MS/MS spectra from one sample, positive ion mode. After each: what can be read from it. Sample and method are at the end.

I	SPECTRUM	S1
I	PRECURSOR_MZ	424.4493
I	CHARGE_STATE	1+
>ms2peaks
43.0535, int 22.74 = C3H7+
44.0494, int 16.11 = C2H6N+
55.0540, int 17.74 = C4H7+
57.0699, int 26.12 = C4H9+
69.0695, int 25.93 = C5H9+
83.0850, int 12.87 = C6H11+
156.1733, int 10.56 = C10H22N+
254.2842, int 13.72 = C17H36N+
352.3930, int 24.10 = C24H50N+ (C4H8O lost)
366.4088, int 100.00 = C25H52N+ (C3H6O lost)
//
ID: Composition C28H58NO+; not identified further. RT 5.8 min.

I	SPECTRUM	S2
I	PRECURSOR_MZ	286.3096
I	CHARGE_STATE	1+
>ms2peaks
41.0383, int 19.62 = C3H5+
43.0535, int 100.00 = C3H7+
55.0540, int 7.08 = C4H7+
57.0698, int 70.61 = C4H9+
69.0695, int 1.45
71.0855, int 4.79 = C5H11+
72.0807, int 1.18
96.0891, int 1.33
//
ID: Composition C18H40NO+; not identified further. RT 5.8 min.

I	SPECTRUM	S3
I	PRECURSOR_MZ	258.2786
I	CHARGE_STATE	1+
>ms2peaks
41.0385, int 1.81
43.0537, int 43.60 = C3H7+
55.0540, int 2.82
57.0699, int 100.00 = C4H9+
58.0719, int 1.08
69.0699, int 1.14
71.0850, int 35.18 = C5H11+
83.0847, int 2.39
85.1006, int 16.58 = C6H13+
258.2792, int 9.18 = C16H36NO+ precursor
//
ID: Composition C16H36NO+; not identified further. RT 5.8 min.

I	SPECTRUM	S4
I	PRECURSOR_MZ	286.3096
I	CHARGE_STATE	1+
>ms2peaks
41.0381, int 2.26
43.0535, int 29.59 = C3H7+
55.0540, int 2.37
57.0697, int 100.00 = C4H9+
69.0698, int 5.14 = C5H9+
71.0852, int 42.04 = C5H11+
83.0849, int 1.63
85.1005, int 19.23 = C6H13+
97.1012, int 1.57
286.3112, int 16.54 = C18H40NO+ precursor
//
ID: Composition C18H40NO+; not identified further. RT 5.8 min.

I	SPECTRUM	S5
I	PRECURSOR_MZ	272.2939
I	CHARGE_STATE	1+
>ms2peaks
41.0384, int 8.96 = C3H5+
43.0536, int 51.32 = C3H7+
48.0431, int 6.80
57.0698, int 100.00 = C4H9+
71.0851, int 68.21 = C5H11+
83.0845, int 6.03 = C6H11+
85.1010, int 28.42 = C6H13+
100.1112, int 5.66 = C6H14N+
104.0695, int 5.56
272.2960, int 14.03 = C17H38NO+ precursor
//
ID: Composition C17H38NO+; not identified further. RT 5.8 min.

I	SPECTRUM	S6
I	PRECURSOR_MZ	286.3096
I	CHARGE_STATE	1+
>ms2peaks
43.0535, int 32.40 = C3H7+
57.0698, int 100.00 = C4H9+
69.0698, int 2.60
71.0854, int 43.02 = C5H11+
72.0898, int 1.21
83.0850, int 3.48
85.1006, int 18.55 = C6H13+
97.0993, int 1.21
286.3101, int 17.37 = C18H40NO+ precursor
//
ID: Composition C18H40NO+; not identified further. RT 5.8 min.

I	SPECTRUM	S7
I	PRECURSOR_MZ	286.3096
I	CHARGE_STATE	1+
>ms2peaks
41.0383, int 24.12 = C3H5+
43.0536, int 100.00 = C3H7+
55.0542, int 6.07 = C4H7+
57.0698, int 79.88 = C4H9+
58.0743, int 1.10
69.0688, int 1.27
71.0855, int 9.81 = C5H11+
85.1004, int 1.94
130.8823, int 1.58
//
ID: Composition C18H40NO+; not identified further. RT 5.8 min.

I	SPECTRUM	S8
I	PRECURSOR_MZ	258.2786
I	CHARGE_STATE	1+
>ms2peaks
41.0381, int 17.66 = C3H5+
43.0536, int 100.00 = C3H7+
55.0540, int 2.92
57.0697, int 60.55 = C4H9+
71.0851, int 7.64 = C5H11+
//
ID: Composition C16H36NO+; not identified further. RT 5.8 min.

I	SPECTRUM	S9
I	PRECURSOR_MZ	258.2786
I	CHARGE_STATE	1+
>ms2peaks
41.0382, int 23.67 = C3H5+
43.0535, int 100.00 = C3H7+
55.0546, int 2.97
57.0698, int 82.23 = C4H9+
71.0848, int 5.93 = C5H11+
//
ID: Composition C16H36NO+; not identified further. RT 5.8 min.

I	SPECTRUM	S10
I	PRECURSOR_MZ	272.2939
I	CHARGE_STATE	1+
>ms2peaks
41.0375, int 5.08 = C3H5+
43.0532, int 54.20 = C3H7+
55.0537, int 2.53
57.0695, int 100.00 = C4H9+
71.0853, int 47.41 = C5H11+
83.0843, int 3.82
85.1006, int 20.62 = C6H13+
202.1822, int 1.08
272.2959, int 10.30 = C17H38NO+ precursor
//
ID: Composition C17H38NO+; not identified further. RT 5.9 min.

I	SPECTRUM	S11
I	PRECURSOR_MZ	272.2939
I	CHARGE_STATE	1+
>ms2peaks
41.0381, int 33.62 = C3H5+
42.0411, int 1.16
43.0533, int 84.23 = C3H7+
44.0480, int 2.47
55.0535, int 6.23 = C4H7+
57.0696, int 100.00 = C4H9+
69.0696, int 1.89
71.0862, int 1.55
83.0848, int 1.98
//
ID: Composition C17H38NO+; not identified further. RT 5.9 min.

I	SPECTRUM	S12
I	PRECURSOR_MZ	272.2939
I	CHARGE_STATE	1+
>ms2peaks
41.0380, int 38.06 = C3H5+
42.0326, int 7.92
43.0535, int 100.00 = C3H7+
57.0698, int 68.51 = C4H9+
58.0717, int 4.88
65.0388, int 9.84
71.0863, int 11.53 = C5H11+
73.0094, int 2.83
129.0698, int 10.66
179.0344, int 4.48
//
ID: Composition C17H38NO+; not identified further. RT 5.8 min.

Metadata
Source: Phaeobacter piscinae
Acquired on: 6540 Q-TOF LC/MS
Study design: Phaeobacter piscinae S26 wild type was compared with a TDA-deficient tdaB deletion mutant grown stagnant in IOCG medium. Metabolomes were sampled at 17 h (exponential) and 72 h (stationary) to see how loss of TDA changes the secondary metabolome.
Time: 72 h
Genotype: wild type
Strain: S26
Genome: PRJNA266107
Title: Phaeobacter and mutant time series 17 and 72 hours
